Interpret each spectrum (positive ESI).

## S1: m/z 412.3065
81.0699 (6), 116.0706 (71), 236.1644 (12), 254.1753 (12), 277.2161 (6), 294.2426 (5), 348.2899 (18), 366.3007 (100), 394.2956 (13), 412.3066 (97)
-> Ion C23H42NO5+, likely [M+H]+ of C23H41NO5; structure open. Likely class: Carboxylic acids and derivatives. Confidence 0.85. Eluted at 4.2 min.
Peak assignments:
  412.3066 = C23H42NO5+ precursor
  394.2956 = C23H40NO4+ (H2O lost)
  366.3007 = C22H40NO3+ (CH2O2 lost)
  348.2899 = C22H38NO2+ (CH2O2 + H2O lost)
  294.2426 = C18H32NO2+
  277.2161 = C18H29O2+
  254.1753 = C14H24NO3+
  236.1644 = C14H22NO2+
  116.0706 = C5H10NO2+
  81.0699 = C6H9+

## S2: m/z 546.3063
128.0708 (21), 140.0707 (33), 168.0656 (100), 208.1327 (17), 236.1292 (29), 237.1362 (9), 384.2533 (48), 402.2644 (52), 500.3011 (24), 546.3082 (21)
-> The ion is C30H44NO8+. Confidence 0.90. Eluted at 4.2 min.
Peak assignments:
  546.3082 = C30H44NO8+ precursor
  500.3011 = C29H42NO6+ (CH2O2 lost)
  402.2644 = C24H36NO4+
  384.2533 = C24H34NO3+
  236.1292 = C13H18NO3+
  208.1327 = C12H18NO2+
  168.0656 = C8H10NO3+
  140.0707 = C7H10NO2+
  128.0708 = C6H10NO2+

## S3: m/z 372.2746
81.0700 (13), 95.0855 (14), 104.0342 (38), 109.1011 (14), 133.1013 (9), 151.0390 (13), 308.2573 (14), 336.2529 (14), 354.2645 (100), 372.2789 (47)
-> The ion is C20H38NO5+. Confidence 1.00. Eluted at 4.1 min.
Peak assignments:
  372.2789 = C20H38NO5+ precursor
  354.2645 = C20H36NO4+ (H2O lost)
  336.2529 = C20H34NO3+ (2 H2O lost)
  308.2573 = C19H34NO2+ (CH2O2 + H2O lost)
  151.0390 = C8H7O3+
  133.1013 = C10H13+
  109.1011 = C8H13+
  104.0342 = C3H6NO3+
  95.0855 = C7H11+
  81.0700 = C6H9+

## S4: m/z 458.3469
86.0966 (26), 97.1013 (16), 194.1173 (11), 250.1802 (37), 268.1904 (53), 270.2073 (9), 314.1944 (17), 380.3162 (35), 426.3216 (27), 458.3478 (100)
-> C25H48NO6+ fits the precursor and fragments; [M+H]+ of C25H47NO6. Structure not assigned. Eluted at 4.5 min.
Peak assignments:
  458.3478 = C25H48NO6+ precursor
  426.3216 = C24H44NO5+ (CH4O lost)
  380.3162 = C23H42NO3+ (C2H6O3 lost)
  314.1944 = C16H28NO5+
  270.2073 = C15H28NO3+
  268.1904 = C15H26NO3+
  250.1802 = C15H24NO2+
  194.1173 = C11H16NO2+
  97.1013 = C7H13+
  86.0966 = C5H12N+

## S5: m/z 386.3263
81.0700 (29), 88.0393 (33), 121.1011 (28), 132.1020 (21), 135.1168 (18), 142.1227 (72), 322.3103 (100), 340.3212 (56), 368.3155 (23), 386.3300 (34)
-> The ion is C22H44NO4+. Confidence 0.99. Eluted at 5.0 min.
Peak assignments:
  386.3300 = C22H44NO4+ precursor
  368.3155 = C22H42NO3+ (H2O lost)
  340.3212 = C21H42NO2+ (CH2O2 lost)
  322.3103 = C21H40NO+ (CH2O2 + H2O lost)
  142.1227 = C8H16NO+
  135.1168 = C10H15+
  132.1020 = C6H14NO2+
  121.1011 = C9H13+
  88.0393 = C3H6NO2+
  81.0700 = C6H9+

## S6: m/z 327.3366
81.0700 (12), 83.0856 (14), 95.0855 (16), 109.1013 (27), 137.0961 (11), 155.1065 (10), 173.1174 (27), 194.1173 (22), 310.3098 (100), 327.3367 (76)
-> Ion C20H43N2O+, likely [M+H]+ of C20H42N2O; structure open. Likely class: Fatty Acyls. Confidence 0.92. Eluted at 5.1 min.
Peak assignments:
  327.3367 = C20H43N2O+ precursor
  310.3098 = C20H40NO+ (NH3 lost)
  137.0961 = C9H13O+
  109.1013 = C8H13+
  95.0855 = C7H11+
  83.0856 = C6H11+
  81.0700 = C6H9+

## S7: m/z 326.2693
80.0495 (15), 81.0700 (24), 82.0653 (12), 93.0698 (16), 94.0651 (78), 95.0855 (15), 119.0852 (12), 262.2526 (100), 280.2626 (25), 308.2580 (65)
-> Ion C19H36NO3+, likely [M+H]+ of C19H35NO3; structure open. Confidence 0.87. Eluted at 5.0 min.
Peak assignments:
  308.2580 = C19H34NO2+ (H2O lost)
  280.2626 = C18H34NO+ (CH2O2 lost)
  262.2526 = C18H32N+ (CH2O2 + H2O lost)
  119.0852 = C9H11+
  95.0855 = C7H11+
  94.0651 = C6H8N+
  93.0698 = C7H9+
  82.0653 = C5H8N+
  81.0700 = C6H9+
  80.0495 = C5H6N+

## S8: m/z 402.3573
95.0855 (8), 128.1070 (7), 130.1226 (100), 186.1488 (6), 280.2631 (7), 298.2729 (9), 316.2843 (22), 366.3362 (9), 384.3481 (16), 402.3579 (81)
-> Ion C23H48NO4+, likely [M+H]+ of C23H47NO4; structure open. Confidence 0.87. Eluted at 5.0 min.
Peak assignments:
  402.3579 = C23H48NO4+ precursor
  384.3481 = C23H46NO3+ (H2O lost)
  366.3362 = C23H44NO2+ (2 H2O lost)
  316.2843 = C18H38NO3+ (C5H10O lost)
  298.2729 = C18H36NO2+
  186.1488 = C10H20NO2+
  130.1226 = C7H16NO+
  128.1070 = C7H14NO+
  95.0855 = C7H11+

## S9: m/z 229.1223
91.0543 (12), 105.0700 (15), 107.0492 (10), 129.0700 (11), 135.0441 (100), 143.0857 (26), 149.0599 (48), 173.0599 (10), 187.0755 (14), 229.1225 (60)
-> The ion is C15H17O2+. Confidence 0.99. Eluted at 4.1 min.
Peak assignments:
  229.1225 = C15H17O2+ precursor
  187.0755 = C12H11O2+ (C3H6 lost)
  173.0599 = C11H9O2+ (C4H8 lost)
  149.0599 = C9H9O2+ (C6H8 lost)
  143.0857 = C11H11+ (C4H6O2 lost)
  135.0441 = C8H7O2+ (C7H10 lost)
  129.0700 = C10H9+
  107.0492 = C7H7O+
  105.0700 = C8H9+
  91.0543 = C7H7+

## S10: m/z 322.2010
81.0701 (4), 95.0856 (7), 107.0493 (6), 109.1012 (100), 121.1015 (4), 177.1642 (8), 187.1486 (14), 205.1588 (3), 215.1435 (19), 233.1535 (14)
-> The ion is C18H28NO4+. Confidence 0.98. Eluted at 4.1 min.
Peak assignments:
  233.1535 = C15H21O2+ (C3H7NO2 lost)
  215.1435 = C15H19O+
  187.1486 = C14H19+
  177.1642 = C13H21+
  109.1012 = C8H13+
  107.0493 = C7H7O+
  95.0856 = C7H11+

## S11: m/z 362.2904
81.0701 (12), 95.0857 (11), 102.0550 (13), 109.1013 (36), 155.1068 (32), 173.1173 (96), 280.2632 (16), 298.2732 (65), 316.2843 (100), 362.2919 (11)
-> Ion C19H40NO5+, likely [M+H]+ of C19H39NO5; structure open. Confidence 0.97. Eluted at 4.7 min.
Peak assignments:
  362.2919 = C19H40NO5+ precursor
  316.2843 = C18H38NO3+ (CH2O2 lost)
  298.2732 = C18H36NO2+ (CH2O2 + H2O lost)
  280.2632 = C18H34NO+ (CH6O4 lost)
  173.1173 = C9H17O3+
  155.1068 = C9H15O2+
  109.1013 = C8H13+
  102.0550 = C4H8NO2+
  95.0857 = C7H11+
  81.0701 = C6H9+

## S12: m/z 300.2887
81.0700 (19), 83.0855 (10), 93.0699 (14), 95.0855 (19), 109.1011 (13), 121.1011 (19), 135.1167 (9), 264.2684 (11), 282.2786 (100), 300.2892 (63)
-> The ion is C18H38NO2+. Confidence 1.00. Eluted at 4.9 min.
Peak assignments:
  300.2892 = C18H38NO2+ precursor
  282.2786 = C18H36NO+ (H2O lost)
  264.2684 = C18H34N+ (2 H2O lost)
  135.1167 = C10H15+
  121.1011 = C9H13+
  109.1011 = C8H13+
  95.0855 = C7H11+
  93.0699 = C7H9+
  83.0855 = C6H11+
  81.0700 = C6H9+

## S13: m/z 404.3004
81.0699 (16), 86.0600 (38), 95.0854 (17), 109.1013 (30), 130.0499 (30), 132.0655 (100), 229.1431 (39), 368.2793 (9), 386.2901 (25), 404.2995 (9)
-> Ion C21H42NO6+, likely [M+H]+ of C21H41NO6; structure open. Confidence 0.94. Eluted at 4.5 min.
Peak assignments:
  404.2995 = C21H42NO6+ precursor
  386.2901 = C21H40NO5+ (H2O lost)
  368.2793 = C21H38NO4+ (2 H2O lost)
  229.1431 = C12H21O4+
  132.0655 = C5H10NO3+
  130.0499 = C5H8NO3+
  109.1013 = C8H13+
  95.0854 = C7H11+
  86.0600 = C4H8NO+
  81.0699 = C6H9+

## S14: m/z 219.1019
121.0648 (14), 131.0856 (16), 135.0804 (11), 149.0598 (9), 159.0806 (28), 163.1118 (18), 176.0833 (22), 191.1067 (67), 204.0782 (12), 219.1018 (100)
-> The ion is C13H15O3+. Confidence 1.00. Eluted at 4.4 min.
Peak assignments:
  219.1018 = C13H15O3+ precursor
  204.0782 = C12H12O3+•
  191.1067 = C12H15O2+ (CO lost)
  176.0833 = C11H12O2+•
  163.1118 = C11H15O+ (C2O2 lost)
  159.0806 = C11H11O+ (C2H4O2 lost)
  149.0598 = C9H9O2+ (C4H6O lost)
  135.0804 = C9H11O+ (C4H4O2 lost)
  131.0856 = C10H11+ (C3H4O3 lost)
  121.0648 = C8H9O+ (C5H6O2 lost)

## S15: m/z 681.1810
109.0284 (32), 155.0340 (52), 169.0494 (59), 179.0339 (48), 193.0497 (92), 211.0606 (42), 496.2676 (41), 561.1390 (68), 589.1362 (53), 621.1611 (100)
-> Ion C34H33O15+, likely [M+H]+ of C34H32O15; structure open. Likely class: Benzopyrans. Confidence 0.90. Eluted at 5.3 min.
Chance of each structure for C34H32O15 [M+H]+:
  COC(=O)C12Oc3c(c(O)cc(C)c3-c3ccc4c(c3O)C(=O)C3C(=O)CC(C)C(O)C3(C(=O)OC)O4)C(=O)C1C(=O)CCC2OC(C)=O (20%)
  COC(=O)C12Oc3cc(C)c(-c4ccc(O)c5c4OC4(C(=O)OC)C(C(=O)CC(C)C4OC(C)=O)C5=O)c(O)c3C(=O)C1C(=O)CCC2O (11%)
  something else (69%)
Peak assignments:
  621.1611 = C32H29O13+ (C2H4O2 lost)
  589.1362 = C31H25O12+ (C3H8O3 lost)
  561.1390 = C30H25O11+
  211.0606 = C10H11O5+
  193.0497 = C10H9O4+
  179.0339 = C9H7O4+
  169.0494 = C8H9O4+
  155.0340 = C7H7O4+
  109.0284 = C6H5O2+

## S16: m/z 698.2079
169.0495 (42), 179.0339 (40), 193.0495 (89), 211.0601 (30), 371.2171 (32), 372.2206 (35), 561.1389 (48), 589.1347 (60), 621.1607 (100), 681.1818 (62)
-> Ion C34H36NO15+, likely [M+NH4]+ of C34H32O15; structure open. Likely class: Benzopyrans. Confidence 0.99. Eluted at 5.3 min.
Chance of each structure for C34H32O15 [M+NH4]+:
  COC(=O)C12Oc3c(c(O)cc(C)c3-c3ccc4c(c3O)C(O)=C3C(=O)CC(C)C(O)C3(C(=O)OC)O4)C(O)=C1C(=O)CCC2OC(C)=O (5%)
  COC(=O)C12Oc3cc(C)c(-c4ccc(O)c5c4OC4(C(=O)OC)C(C(=O)CC(C)C4OC(C)=O)C5=O)c(O)c3C(=O)C1C(=O)CCC2O (5%)
  something else (90%)
Peak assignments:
  681.1818 = C34H33O15+ (NH3 lost)
  621.1607 = C32H29O13+ (C2H7NO2 lost)
  589.1347 = C31H25O12+
  561.1389 = C30H25O11+
  211.0601 = C10H11O5+
  193.0495 = C10H9O4+
  179.0339 = C9H7O4+
  169.0495 = C8H9O4+

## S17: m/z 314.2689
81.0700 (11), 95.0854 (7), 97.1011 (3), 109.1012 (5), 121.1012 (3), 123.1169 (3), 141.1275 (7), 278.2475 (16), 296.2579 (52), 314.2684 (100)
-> The ion is C18H36NO3+. Confidence 0.99. Eluted at 4.1 min.
Peak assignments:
  314.2684 = C18H36NO3+ precursor
  296.2579 = C18H34NO2+ (H2O lost)
  278.2475 = C18H32NO+ (2 H2O lost)
  141.1275 = C9H17O+
  123.1169 = C9H15+
  121.1012 = C9H13+
  109.1012 = C8H13+
  97.1011 = C7H13+
  95.0854 = C7H11+
  81.0700 = C6H9+

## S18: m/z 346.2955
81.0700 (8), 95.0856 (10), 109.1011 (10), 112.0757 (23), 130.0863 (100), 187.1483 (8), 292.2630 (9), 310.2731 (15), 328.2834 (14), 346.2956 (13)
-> Ion C19H40NO4+, likely [M+H]+ of C19H39NO4; structure open. Confidence 0.90. Eluted at 4.6 min.
Peak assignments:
  346.2956 = C19H40NO4+ precursor
  328.2834 = C19H38NO3+ (H2O lost)
  310.2731 = C19H36NO2+ (2 H2O lost)
  292.2630 = C19H34NO+ (3 H2O lost)
  187.1483 = C14H19+
  130.0863 = C6H12NO2+
  112.0757 = C6H10NO+
  109.1011 = C8H13+
  95.0856 = C7H11+
  81.0700 = C6H9+

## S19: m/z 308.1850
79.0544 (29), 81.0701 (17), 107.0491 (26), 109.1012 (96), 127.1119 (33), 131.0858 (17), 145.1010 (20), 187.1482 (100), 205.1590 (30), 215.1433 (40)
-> Tentative composition C17H26NO4+. Confidence 0.81. Eluted at 4.0 min.
Peak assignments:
  215.1433 = C15H19O+ (C2H7NO3 lost)
  205.1590 = C14H21O+
  187.1482 = C14H19+
  145.1010 = C11H13+
  131.0858 = C10H11+
  127.1119 = C8H15O+
  109.1012 = C8H13+
  107.0491 = C7H7O+
  81.0701 = C6H9+
  79.0544 = C6H7+

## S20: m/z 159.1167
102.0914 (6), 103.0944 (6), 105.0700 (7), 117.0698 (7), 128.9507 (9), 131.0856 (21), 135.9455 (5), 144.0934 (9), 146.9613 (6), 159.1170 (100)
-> The ion is C12H15+. Confidence 1.00. Eluted at 4.0 min.
Peak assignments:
  159.1170 = C12H15+ precursor
  144.0934 = C11H12+•
  131.0856 = C10H11+ (C2H4 lost)
  117.0698 = C9H9+ (C3H6 lost)
  105.0700 = C8H9+ (C4H6 lost)

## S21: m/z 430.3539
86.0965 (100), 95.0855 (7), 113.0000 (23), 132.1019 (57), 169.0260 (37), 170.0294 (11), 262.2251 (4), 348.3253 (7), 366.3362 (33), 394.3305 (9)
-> Ion C24H48NO5+, likely [M+H]+ of C24H47NO5; structure open. Likely class: Carboxylic acids and derivatives. Confidence 0.98. Eluted at 5.1 min.
Chance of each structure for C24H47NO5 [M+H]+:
  CCCCCCCCC(O)C(O)CCCCCCCC(=O)NC(CC(C)C)C(=O)O (in silico) (13%)
  CCCCCCCCC(O)C(O)CCCCCCCC(=O)NC(C(=O)O)C(C)CC (in silico) (5%)
  something else (82%)
Peak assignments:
  394.3305 = C24H44NO3+ (2 H2O lost)
  366.3362 = C23H44NO2+ (CH2O2 + H2O lost)
  348.3253 = C23H42NO+ (CH6O4 lost)
  132.1019 = C6H14NO2+
  95.0855 = C7H11+
  86.0965 = C5H12N+

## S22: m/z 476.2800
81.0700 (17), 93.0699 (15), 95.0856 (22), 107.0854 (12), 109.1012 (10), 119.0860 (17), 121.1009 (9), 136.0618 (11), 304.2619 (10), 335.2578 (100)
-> The ion is C23H43NO7P+. Likely class: Glycerophospholipids. Confidence 1.00. Eluted at 4.9 min.
Peak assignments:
  335.2578 = C21H35O3+
  304.2619 = C20H34NO+
  121.1009 = C9H13+
  119.0860 = C9H11+
  109.1012 = C8H13+
  107.0854 = C8H11+
  95.0856 = C7H11+
  93.0699 = C7H9+
  81.0700 = C6H9+

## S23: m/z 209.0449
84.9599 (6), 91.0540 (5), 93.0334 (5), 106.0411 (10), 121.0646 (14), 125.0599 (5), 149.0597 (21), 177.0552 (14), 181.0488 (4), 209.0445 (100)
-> Tentative composition C10H9O5+. Confidence 0.65. Eluted at 4.3 min.
Peak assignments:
  209.0445 = C10H9O5+ precursor
  181.0488 = C9H9O4+ (CO lost)
  125.0599 = C7H9O2+ (C3O3 lost)
  121.0646 = C8H9O+ (C2O4 lost)
  106.0411 = C7H6O+•
  93.0334 = C6H5O+
  91.0540 = C7H7+

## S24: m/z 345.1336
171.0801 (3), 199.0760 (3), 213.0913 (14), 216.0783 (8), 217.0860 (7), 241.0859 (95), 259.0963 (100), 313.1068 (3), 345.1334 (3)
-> Ion C19H21O6+, likely [M+H]+ of C19H20O6; structure open. Confidence 0.71. Eluted at 4.1 min.
Peak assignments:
  345.1334 = C19H21O6+ precursor
  259.0963 = C15H15O4+ (C4H6O2 lost)
  241.0859 = C15H13O3+
  217.0860 = C13H13O3+
  213.0913 = C14H13O2+

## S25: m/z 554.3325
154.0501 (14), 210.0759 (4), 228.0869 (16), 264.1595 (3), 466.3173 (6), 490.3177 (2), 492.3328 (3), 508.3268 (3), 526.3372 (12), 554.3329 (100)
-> Tentative composition C29H48NO9+. Confidence 0.51. Eluted at 4.2 min.
Peak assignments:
  554.3329 = C29H48NO9+ precursor
  526.3372 = C28H48NO8+ (CO lost)
  508.3268 = C28H46NO7+ (CH2O2 lost)
  492.3328 = C28H46NO6+ (CH2O3 lost)
  490.3177 = C28H44NO6+ (CH2O2 + H2O lost)
  466.3173 = C26H44NO6+ (C3H4O3 lost)
  264.1595 = C15H22NO3+
  228.0869 = C10H14NO5+
  210.0759 = C10H12NO4+
  154.0501 = C7H8NO3+

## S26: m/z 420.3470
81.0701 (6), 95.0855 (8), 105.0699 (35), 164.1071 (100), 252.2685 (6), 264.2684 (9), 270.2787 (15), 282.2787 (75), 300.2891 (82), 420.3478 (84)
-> Ion C26H46NO3+, likely [M+H]+ of C26H45NO3; structure open. Confidence 0.76. Eluted at 5.4 min.
Peak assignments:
  420.3478 = C26H46NO3+ precursor
  300.2891 = C18H38NO2+
  282.2787 = C18H36NO+
  270.2787 = C17H36NO+
  264.2684 = C18H34N+
  252.2685 = C17H34N+
  164.1071 = C10H14NO+
  105.0699 = C8H9+
  95.0855 = C7H11+
  81.0701 = C6H9+

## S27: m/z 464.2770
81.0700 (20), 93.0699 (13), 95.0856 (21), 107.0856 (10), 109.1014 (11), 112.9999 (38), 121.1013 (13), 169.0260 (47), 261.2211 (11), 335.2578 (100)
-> Ion C22H43NO7P+, likely [M+NH4]+ of C22H39O7P; structure open. Likely class: Glycerophospholipids. Confidence 0.98. Eluted at 5.1 min.
Chance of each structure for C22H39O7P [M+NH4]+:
  CCC=CCC=CCC=CCCCCCCCC(=O)OCC(O)COP(=O)(O)OC (in silico) (16%)
  CCC=CCC=CCC=CCCCCCCCC(=O)OC(CO)COP(=O)(O)OC (in silico) (3%)
  something else (81%)
Peak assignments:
  335.2578 = C21H35O3+
  261.2211 = C18H29O+
  169.0260 = C4H10O5P+
  121.1013 = C9H13+
  112.9999 = CH6O4P+
  109.1014 = C8H13+
  107.0856 = C8H11+
  95.0856 = C7H11+
  93.0699 = C7H9+
  81.0700 = C6H9+

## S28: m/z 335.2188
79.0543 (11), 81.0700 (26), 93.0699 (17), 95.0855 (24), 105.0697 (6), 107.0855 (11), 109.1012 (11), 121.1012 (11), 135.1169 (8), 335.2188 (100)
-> Ion C18H32NaO4+, likely [M+Na]+ of C18H32O4; structure open. Confidence 0.92. Eluted at 5.1 min.
Peak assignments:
  335.2188 = C18H32NaO4+ precursor
  135.1169 = C10H15+
  121.1012 = C9H13+
  109.1012 = C8H13+
  107.0855 = C8H11+
  105.0697 = C8H9+
  95.0855 = C7H11+
  93.0699 = C7H9+
  81.0700 = C6H9+
  79.0543 = C6H7+

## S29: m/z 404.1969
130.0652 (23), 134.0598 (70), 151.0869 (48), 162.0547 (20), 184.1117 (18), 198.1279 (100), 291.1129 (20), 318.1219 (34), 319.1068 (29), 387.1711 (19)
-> Ion C24H26N3O3+, likely [M+H]+ of C24H25N3O3; structure open. Confidence 0.99. Eluted at 4.6 min.
Chance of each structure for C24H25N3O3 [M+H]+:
  C=CC(C)(C)C12CC3(O)C(=O)N(C)c4ccccc4C(=O)N3C1Nc1ccccc12 (12%)
  CC(C)=CCn1cc(CC2(O)NC(=O)c3ccccc3N(C)C2=O)c2ccccc21 (in silico) (3%)
  something else (85%)
Peak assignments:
  387.1711 = C24H23N2O3+ (NH3 lost)
  319.1068 = C19H15N2O3+ (C5H11N lost)
  318.1219 = C19H16N3O2+ (C5H10O lost)
  291.1129 = C18H15N2O2+
  198.1279 = C14H16N+
  184.1117 = C13H14N+
  162.0547 = C9H8NO2+
  151.0869 = C8H11N2O+
  134.0598 = C8H8NO+
  130.0652 = C9H8N+

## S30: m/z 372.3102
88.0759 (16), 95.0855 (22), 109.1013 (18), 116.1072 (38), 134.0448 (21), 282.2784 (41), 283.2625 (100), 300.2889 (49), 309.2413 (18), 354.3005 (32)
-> Tentative composition C21H42NO4+. Confidence 0.86. Eluted at 5.4 min.
Peak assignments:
  354.3005 = C21H40NO3+ (H2O lost)
  309.2413 = C19H33O3+ (C2H9NO lost)
  300.2889 = C18H38NO2+ (C3H4O2 lost)
  283.2625 = C18H35O2+ (C3H7NO2 lost)
  282.2784 = C18H36NO+ (C3H6O3 lost)
  134.0448 = C4H8NO4+
  116.1072 = C6H14NO+
  109.1013 = C8H13+
  95.0855 = C7H11+
  88.0759 = C4H10NO+

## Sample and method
Species: Zea mays
Mass spectrometer: Q-Exactive
Preparation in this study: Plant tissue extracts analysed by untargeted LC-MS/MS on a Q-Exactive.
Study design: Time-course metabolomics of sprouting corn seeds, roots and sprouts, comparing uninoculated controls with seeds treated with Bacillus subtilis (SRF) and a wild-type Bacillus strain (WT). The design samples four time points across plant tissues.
Run details: time: time point T3; treatment: uninoculated control; material: seed
Dataset: Corn Time Laps II
Keywords: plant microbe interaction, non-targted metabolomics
